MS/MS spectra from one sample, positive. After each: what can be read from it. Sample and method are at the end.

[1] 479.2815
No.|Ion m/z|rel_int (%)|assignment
1|145.106|34|C8H17S+
2|147.123|32|
3|161.136|29|C9H21S+
4|199.152|32|C12H23S+
5|201.167|41|C12H25S+
6|213.165|56|
7|215.183|31|C13H27S+
8|227.180|22|
9|381.312|45|C27H41O+ (loss of H2O4S)
10|399.323|100|C27H43O2+ (loss of SO3)
-> The ion is C27H43O5S+. tR 4.8 min.

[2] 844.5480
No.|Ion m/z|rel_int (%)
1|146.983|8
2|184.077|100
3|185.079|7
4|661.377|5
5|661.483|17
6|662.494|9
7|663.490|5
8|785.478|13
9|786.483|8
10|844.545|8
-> No annotation. tR 8.1 min.

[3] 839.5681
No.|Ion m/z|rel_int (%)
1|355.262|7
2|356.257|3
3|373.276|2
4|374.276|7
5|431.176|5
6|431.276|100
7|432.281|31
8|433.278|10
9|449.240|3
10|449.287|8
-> The ion is C48H80NaO10+. Likely class: Steroids and steroid derivatives. tR 5.0 min.

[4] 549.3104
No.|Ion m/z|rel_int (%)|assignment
1|213.164|11|C16H21+
2|253.195|38|C19H25+
3|281.229|19|C18H33S+
4|379.294|8|
5|397.306|41|
6|398.313|15|
7|415.321|100|C24H47O3S+
8|416.322|31|
9|433.331|17|C24H49O4S+
10|434.328|10|
-> Likely formula C27H48O9S ([M+H]+, ion C27H49O9S+). Likely class: Steroids and steroid derivatives. tR 4.4 min.
Candidates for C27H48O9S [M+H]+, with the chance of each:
  5beta-scymnol sulfate, CC(CCC(O)C(CO)COS(=O)(=O)O)C1CCC2C3C(O)CC4CC(O)CCC4(C)C3CC(O)C12C, p=30%
  something else, p=70%

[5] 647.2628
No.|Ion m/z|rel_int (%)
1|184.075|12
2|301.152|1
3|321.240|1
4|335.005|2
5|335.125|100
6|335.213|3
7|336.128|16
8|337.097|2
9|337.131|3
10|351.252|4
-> The ion is C38H40NaO8+. tR 6.3 min.

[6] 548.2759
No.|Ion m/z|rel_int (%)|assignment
1|104.111|9|
2|125.001|7|
3|176.996|6|
4|184.077|100|C12H10NO+
5|185.082|20|
6|385.270|10|
7|407.266|6|
8|487.220|6|C25H37NaO6P+ (loss of C2H7NO)
9|505.234|28|C25H39NaO7P+ (loss of C2H5N)
10|545.256|6|
-> The ion is C27H44NNaO7P+. Another ion of the same compound would help confirm this. tR 5.8 min.

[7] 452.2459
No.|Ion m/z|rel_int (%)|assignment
1|159.119|47|C9H19S+
2|161.138|19|
3|173.133|34|C13H17+
4|211.151|24|C13H23S+
5|253.198|100|C16H29S+
6|271.204|20|C19H27O+
7|281.224|28|C21H29+
8|309.223|18|
9|434.236|21|C24H36NO4S+ (loss of H2O)
10|452.245|20|C24H38NO5S+ precursor
-> Best ion formula, uncertain: C24H38NO5S+. Likely class: Steroids and steroid derivatives. tR 3.7 min.

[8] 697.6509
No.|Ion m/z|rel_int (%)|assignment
1|146.985|14|
2|184.074|12|
3|227.953|6|
4|360.320|100|C22H43NNaO+
5|361.278|8|C20H38N2NaO2+
6|361.331|15|
7|514.401|7|
8|514.452|17|
9|638.445|27|
10|694.477|9|
-> The ion is C44H86N2NaO2+. Another ion of the same compound would help confirm this. tR 8.3 min.

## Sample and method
Source given for the study: animalia
Mass spectrometer: maXis
Preparation in this study: Bile extracts, positive mode LC-MS/MS on a Bruker maXis instrument.
Method: positive mode LC-MS/MS, maXis
Material: bile
Data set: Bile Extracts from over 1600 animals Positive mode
